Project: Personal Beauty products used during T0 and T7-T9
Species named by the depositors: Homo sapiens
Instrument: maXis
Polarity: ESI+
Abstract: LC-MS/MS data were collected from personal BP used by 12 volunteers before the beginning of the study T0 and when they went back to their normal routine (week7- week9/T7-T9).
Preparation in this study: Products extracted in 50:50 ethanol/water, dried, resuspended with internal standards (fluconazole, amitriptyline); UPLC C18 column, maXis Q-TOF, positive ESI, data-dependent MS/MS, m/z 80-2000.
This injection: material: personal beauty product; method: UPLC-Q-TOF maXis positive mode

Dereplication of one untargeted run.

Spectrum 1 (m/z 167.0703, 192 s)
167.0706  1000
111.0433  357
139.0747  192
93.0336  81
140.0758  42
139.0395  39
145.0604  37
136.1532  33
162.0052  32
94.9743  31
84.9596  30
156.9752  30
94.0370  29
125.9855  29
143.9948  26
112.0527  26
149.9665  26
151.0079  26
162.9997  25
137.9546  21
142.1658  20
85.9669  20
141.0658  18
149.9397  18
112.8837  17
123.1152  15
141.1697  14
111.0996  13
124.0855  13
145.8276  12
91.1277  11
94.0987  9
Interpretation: C9H11O3+; most likely C9H10O3 as [M+H]+. No structure assigned.
Chance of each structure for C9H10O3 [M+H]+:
  0.07 3-Ethoxy-4-hydroxybenzaldehyde, CCOc1cc(C=O)ccc1O
  0.04 oxepin-2-yl propanoate, CCC(=O)OC1=CC=CC=CO1
  0.89 other

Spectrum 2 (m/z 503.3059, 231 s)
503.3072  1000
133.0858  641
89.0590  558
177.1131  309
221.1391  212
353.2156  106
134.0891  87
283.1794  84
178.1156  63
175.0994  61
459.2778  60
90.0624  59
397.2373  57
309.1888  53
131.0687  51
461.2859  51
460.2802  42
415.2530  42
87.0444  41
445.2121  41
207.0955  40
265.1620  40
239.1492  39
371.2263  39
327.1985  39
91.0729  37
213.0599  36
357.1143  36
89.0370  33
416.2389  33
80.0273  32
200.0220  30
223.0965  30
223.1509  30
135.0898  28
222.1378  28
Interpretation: Tentative: undecaethylene glycol (C22H46O12, [M+H]+), C(COCCOCCOCCO)OCCOCCOCCOCCOCCOCCOCCO, or a close isomer.

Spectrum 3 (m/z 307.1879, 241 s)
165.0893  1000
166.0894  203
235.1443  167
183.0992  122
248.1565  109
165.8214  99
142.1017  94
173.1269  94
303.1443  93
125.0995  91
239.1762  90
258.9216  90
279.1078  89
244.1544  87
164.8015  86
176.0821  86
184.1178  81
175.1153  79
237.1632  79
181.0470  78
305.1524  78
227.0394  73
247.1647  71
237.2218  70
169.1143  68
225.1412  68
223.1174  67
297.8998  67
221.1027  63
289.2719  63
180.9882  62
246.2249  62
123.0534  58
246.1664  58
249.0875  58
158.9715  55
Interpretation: C16H28NaO4+; most likely C8H14O2 as [2M+Na]+. No structure assigned. Class: Lactones. Another ion of the same compound would help confirm this.

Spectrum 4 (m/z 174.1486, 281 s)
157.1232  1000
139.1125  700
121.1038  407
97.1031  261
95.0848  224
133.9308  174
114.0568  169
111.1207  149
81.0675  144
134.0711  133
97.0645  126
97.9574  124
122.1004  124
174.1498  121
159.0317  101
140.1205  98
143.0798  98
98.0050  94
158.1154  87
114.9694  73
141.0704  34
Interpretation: Composition C9H20NO2+; not identified further. Class: Lactones.

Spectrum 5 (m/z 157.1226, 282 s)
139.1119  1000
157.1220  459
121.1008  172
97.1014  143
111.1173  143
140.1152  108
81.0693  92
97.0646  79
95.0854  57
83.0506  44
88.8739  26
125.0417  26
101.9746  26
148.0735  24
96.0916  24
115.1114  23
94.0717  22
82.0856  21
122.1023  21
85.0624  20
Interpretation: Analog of delta-Decalactone (CCCCCC1CCCC(=O)O1); mass difference -14.0157, -CH2. Likely C9H16O2, observed as [M+H]+. Probably one CH2 fewer (demethylated form or lower homolog); the site is not known. The formula is firmer than the structure. May be an in-source fragment of 4.

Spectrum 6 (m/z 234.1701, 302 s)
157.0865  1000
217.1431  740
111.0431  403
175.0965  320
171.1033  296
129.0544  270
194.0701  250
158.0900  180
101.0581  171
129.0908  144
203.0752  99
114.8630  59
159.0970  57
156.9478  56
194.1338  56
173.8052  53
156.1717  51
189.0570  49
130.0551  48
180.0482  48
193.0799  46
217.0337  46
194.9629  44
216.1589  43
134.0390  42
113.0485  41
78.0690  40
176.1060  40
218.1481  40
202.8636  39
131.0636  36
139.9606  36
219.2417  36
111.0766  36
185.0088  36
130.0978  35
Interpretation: Composition C11H24NO4+; not identified further.

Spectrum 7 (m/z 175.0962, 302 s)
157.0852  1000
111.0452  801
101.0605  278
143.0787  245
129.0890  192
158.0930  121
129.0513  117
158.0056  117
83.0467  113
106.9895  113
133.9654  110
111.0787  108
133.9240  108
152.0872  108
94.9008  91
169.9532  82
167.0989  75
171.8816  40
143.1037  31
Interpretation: C8H15O4+; most likely C8H14O4 as [M+H]+. No structure assigned.
Chance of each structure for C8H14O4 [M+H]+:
  0.04 6-ethoxy-6-oxohexanoic acid, CCOC(=O)CCCCC(=O)O
  0.04 ethyl 4,5-dihydroxy-2-methylpent-2-enoate, CCOC(=O)C(C)=CC(O)CO
  0.04 CCOC(=O)C1OC1(C)C(C)O
  0.88 other

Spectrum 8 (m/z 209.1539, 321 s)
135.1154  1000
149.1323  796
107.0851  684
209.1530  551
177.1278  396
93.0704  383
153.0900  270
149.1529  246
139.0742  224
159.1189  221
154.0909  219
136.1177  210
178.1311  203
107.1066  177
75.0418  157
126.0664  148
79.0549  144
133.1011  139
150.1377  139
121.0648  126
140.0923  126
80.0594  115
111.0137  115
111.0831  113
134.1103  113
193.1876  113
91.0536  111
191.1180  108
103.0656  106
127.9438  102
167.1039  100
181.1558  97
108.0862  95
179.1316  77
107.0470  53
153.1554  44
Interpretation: Composition C13H21O2+; not identified further.
Chance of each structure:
  0.25 Methyl dihydrojasmonate, CCCCCC1C(=O)CCC1CC(=O)OC as [M+H-H2O]+
  0.06 COC(=O)CC1CC2CC1C1CCCC21 as [M+H]+
  0.69 other

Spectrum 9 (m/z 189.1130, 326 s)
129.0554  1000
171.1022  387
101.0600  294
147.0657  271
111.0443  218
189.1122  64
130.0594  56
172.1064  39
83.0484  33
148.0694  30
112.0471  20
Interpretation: Composition C9H17O4+; not identified further.

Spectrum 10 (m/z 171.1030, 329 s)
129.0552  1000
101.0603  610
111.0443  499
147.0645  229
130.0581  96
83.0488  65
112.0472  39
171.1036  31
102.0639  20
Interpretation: Composition C9H15O3+; not identified further.

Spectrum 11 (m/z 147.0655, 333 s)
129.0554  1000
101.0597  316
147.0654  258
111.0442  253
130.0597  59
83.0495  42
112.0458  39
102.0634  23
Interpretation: Composition C6H11O4+; not identified further. Class: Fatty Acyls.

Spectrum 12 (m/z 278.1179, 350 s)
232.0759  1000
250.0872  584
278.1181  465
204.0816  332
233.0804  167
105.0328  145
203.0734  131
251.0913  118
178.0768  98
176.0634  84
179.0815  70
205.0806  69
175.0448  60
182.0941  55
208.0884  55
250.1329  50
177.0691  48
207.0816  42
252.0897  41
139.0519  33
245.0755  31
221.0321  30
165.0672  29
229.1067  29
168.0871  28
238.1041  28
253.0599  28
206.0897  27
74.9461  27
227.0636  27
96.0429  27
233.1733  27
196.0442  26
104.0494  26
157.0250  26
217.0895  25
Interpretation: Level 3: C18H15NO2 | [M+H]+ | Ethyl 2-cyano-3,3-diphenylacrylate or isomer | CCOC(=O)C(C#N)=C(c1ccccc1)c1ccccc1

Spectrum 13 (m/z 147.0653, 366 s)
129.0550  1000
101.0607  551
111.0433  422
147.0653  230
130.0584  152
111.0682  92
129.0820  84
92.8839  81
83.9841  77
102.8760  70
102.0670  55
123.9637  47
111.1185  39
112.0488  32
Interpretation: Composition C6H11O4+; not identified further. Class: Fatty Acyls.

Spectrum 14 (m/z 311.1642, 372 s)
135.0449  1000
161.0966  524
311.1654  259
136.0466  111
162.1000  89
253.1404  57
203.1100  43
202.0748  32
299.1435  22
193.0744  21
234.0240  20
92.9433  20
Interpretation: [M+H]+ of C20H22O3: Avobenzone, COc1ccc(C(=O)CC(=O)c2ccc(C(C)(C)C)cc2)cc1, or an isomer much like it.
Chance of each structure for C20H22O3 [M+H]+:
  0.47 Avobenzone, COc1ccc(C(=O)CC(=O)c2ccc(C(C)(C)C)cc2)cc1
  0.53 other

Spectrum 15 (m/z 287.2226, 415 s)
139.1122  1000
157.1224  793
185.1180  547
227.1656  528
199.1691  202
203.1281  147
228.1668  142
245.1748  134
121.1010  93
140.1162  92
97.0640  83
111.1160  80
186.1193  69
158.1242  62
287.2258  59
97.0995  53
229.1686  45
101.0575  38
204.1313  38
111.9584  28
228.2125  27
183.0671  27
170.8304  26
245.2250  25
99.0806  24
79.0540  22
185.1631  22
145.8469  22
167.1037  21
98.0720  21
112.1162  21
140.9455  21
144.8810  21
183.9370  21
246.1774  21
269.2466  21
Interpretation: C16H31O4+; most likely C16H30O4 as [M+H]+. No structure assigned.

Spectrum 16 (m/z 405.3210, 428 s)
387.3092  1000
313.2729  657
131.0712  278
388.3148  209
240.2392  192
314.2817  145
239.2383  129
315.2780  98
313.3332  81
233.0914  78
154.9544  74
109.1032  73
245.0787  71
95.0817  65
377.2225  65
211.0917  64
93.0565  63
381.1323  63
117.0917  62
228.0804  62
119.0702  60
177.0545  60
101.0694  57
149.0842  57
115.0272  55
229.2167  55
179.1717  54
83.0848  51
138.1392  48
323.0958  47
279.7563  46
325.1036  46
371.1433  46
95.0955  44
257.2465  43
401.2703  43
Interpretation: C22H45O6+; most likely C22H44O6 as [M+H]+. No structure assigned. Class: Glycerolipids.
Chance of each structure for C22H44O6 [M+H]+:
  0.30 [3-(2,3-dihydroxypropoxy)-2-hydroxypropyl] hexadecanoate, CCCCCCCCCCCCCCCC(=O)OCC(O)COCC(O)CO
  0.70 other

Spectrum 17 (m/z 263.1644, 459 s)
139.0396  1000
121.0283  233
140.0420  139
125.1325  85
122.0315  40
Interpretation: C16H23O3+; most likely C16H22O3 as [M+H]+. No structure assigned.
Chance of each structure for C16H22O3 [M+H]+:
  0.34 Homosalate, CC1CC(OC(=O)c2ccccc2O)CC(C)(C)C1
  0.20 [(E)-non-6-enyl] 4-hydroxybenzoate, CCC=CCCCCCOC(=O)c1ccc(O)cc1
  0.46 other

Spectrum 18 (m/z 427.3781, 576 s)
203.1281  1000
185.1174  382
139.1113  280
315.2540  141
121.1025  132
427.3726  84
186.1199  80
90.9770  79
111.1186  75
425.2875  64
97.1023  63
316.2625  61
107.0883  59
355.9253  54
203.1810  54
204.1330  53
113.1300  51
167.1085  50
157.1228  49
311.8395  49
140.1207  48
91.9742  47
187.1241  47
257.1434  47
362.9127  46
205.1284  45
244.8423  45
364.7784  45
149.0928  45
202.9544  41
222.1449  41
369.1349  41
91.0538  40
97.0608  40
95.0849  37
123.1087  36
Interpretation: C26H51O4+; most likely C26H50O4 as [M+H]+. No structure assigned. Class: Fatty Acyls.
Chance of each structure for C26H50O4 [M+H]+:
  0.23 bis (2ethylhexyl) sebacate, CCCCC(CC)COC(=O)CCCCCCCCC(=O)OCC(CC)CCCC
  0.09 Dioctyl sebacate, CCCCCCCCOC(=O)CCCCCCCCC(=O)OCCCCCCCC
  0.05 10-O-(2-ethylhexyl) 1-O-octyl decanedioate, CCCCCCCCOC(=O)CCCCCCCCC(=O)OCC(CC)CCCC
  0.04 bis(6-methylheptyl) decanedioate, CC(C)CCCCCOC(=O)CCCCCCCCC(=O)OCCCCCC(C)C
  0.59 other
